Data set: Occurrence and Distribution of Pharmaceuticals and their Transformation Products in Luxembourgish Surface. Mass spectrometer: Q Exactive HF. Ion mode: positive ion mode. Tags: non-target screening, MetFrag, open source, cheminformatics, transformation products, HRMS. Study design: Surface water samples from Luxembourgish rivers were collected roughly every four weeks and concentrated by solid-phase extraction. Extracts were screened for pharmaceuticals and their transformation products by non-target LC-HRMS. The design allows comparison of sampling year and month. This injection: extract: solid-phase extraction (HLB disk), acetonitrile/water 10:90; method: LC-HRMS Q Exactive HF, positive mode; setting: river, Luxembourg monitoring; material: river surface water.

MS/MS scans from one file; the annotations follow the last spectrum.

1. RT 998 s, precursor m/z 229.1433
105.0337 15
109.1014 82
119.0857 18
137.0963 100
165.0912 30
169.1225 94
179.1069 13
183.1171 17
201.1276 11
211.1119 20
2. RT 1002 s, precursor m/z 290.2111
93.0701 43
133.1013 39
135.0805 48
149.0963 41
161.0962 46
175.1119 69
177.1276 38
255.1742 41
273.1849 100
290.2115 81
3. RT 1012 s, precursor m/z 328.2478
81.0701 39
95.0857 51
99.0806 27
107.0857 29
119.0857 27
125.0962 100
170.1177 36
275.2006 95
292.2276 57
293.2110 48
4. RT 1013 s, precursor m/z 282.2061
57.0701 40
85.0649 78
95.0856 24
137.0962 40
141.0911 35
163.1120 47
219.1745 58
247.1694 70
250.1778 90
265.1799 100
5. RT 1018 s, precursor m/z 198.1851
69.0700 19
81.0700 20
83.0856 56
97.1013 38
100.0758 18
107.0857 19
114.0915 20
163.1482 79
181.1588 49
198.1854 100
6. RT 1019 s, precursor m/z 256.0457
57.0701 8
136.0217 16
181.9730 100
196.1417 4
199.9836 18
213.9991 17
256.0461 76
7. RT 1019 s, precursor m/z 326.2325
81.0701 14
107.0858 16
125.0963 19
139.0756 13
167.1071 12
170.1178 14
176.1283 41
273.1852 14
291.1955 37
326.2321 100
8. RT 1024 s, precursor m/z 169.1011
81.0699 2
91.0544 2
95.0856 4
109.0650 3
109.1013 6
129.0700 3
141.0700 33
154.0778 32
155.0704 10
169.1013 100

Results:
1 (229.1433): Ion C12H21O4+, likely [M+H]+ of C12H20O4; structure open.
Peaks: m/z 105.0337 C7H5O+; m/z 109.1014 C8H13+; m/z 119.0857 C9H11+; m/z 137.0963 C9H13O+ (C3H8O3 lost); m/z 165.0912 C10H13O2+ (C2H8O2 lost); m/z 169.1225 C10H17O2+ (C2H4O2 lost); m/z 179.1069 C11H15O2+ (CH6O2 lost)
2 (290.2111): Composition C18H28NO2+; not identified further.
Peaks: m/z 93.0701 C7H9+; m/z 133.1013 C10H13+; m/z 135.0805 C9H11O+; m/z 149.0963 C10H13O+; m/z 161.0962 C11H13O+; m/z 175.1119 C12H15O+; m/z 177.1276 C12H17O+; m/z 255.1742 C18H23O+ (H2O + NH3 lost); m/z 273.1849 C18H25O2+ (NH3 lost); m/z 290.2115 C18H28NO2+ precursor
3 (328.2478): Composition C18H34NO4+; not identified further.
Peaks: m/z 81.0701 C6H9+; m/z 95.0857 C7H11+; m/z 99.0806 C6H11O+; m/z 107.0857 C8H11+; m/z 119.0857 C9H11+; m/z 125.0962 C8H13O+; m/z 170.1177 C9H16NO2+; m/z 275.2006 C18H27O2+ (2 H2O + NH3 lost); m/z 292.2276 C18H30NO2+ (2 H2O lost); m/z 293.2110 C18H29O3+ (H2O + NH3 lost)
4 (282.2061): Composition C16H28NO3+; not identified further.
Peaks: m/z 57.0701 C4H9+; m/z 85.0649 C5H9O+; m/z 95.0856 C7H11+; m/z 137.0962 C9H13O+; m/z 141.0911 C8H13O2+; m/z 163.1120 C11H15O+; m/z 219.1745 C15H23O+ (CH5NO2 lost); m/z 247.1694 C16H23O2+ (H2O + NH3 lost); m/z 265.1799 C16H25O3+ (NH3 lost)
5 (198.1851): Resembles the [M+H-H2O]+ spectrum of 12-Hydroxy lauric acid (O=C(O)CCCCCCCCCCCO, m/z 199.1693); the precursor differs by +HN -O. Ion formula C12H24NO+. Reads as O replaced by NH (such as acid to amide).
Peaks: m/z 69.0700 C5H9+; m/z 81.0700 C6H9+; m/z 83.0856 C6H11+; m/z 97.1013 C7H13+; m/z 100.0758 C5H10NO+ (C7H14 lost); m/z 107.0857 C8H11+ (C4H13NO lost); m/z 114.0915 C6H12NO+ (C6H12 lost); m/z 163.1482 C12H19+ (H2O + NH3 lost); m/z 181.1588 C12H21O+ (NH3 lost); m/z 198.1854 C12H24NO+ precursor
6 (256.0457): Ion C11H14NO2S2+, likely [M+H]+ of C11H13NO2S2; structure open.
Peaks: m/z 57.0701 C4H9+; m/z 136.0217 C7H6NS+; m/z 181.9730 C7H4NOS2+ (C4H10O lost); m/z 199.9836 C7H6NO2S2+ (C4H8 lost); m/z 213.9991 C8H8NO2S2+ (C3H6 lost); m/z 256.0461 C11H14NO2S2+ precursor
Possible structures for C11H13NO2S2 [M+H]+ (probability): 6% 2-tert-butylsulfonyl-1,3-benzothiazole, CC(C)(C)S(=O)(=O)c1nc2ccccc2s1; 5% 2-butylsulfonyl-1,3-benzothiazole, CCCCS(=O)(=O)c1nc2ccccc2s1; 3% CCC(C)S(=O)(=O)c1nc2ccccc2s1 (in silico); 86% none of these
7 (326.2325): Composition C18H32NO4+; not identified further.
Peaks: m/z 81.0701 C6H9+; m/z 107.0858 C8H11+; m/z 125.0963 C8H13O+; m/z 139.0756 C8H11O2+; m/z 167.1071 C10H15O2+; m/z 170.1178 C9H16NO2+; m/z 176.1283 C8H18NO3+; m/z 273.1852 C18H25O2+ (2 H2O + NH3 lost); m/z 291.1955 C18H27O3+ (H2O + NH3 lost); m/z 326.2321 C18H32NO4+ precursor
8 (169.1011): Composition C13H13+; not identified further.
Peaks: m/z 81.0699 C6H9+ (C7H4 lost); m/z 91.0544 C7H7+ (C6H6 lost); m/z 129.0700 C10H9+ (C3H4 lost); m/z 141.0700 C11H9+ (C2H4 lost); m/z 154.0778 C12H10+•; m/z 169.1013 C13H13+ precursor
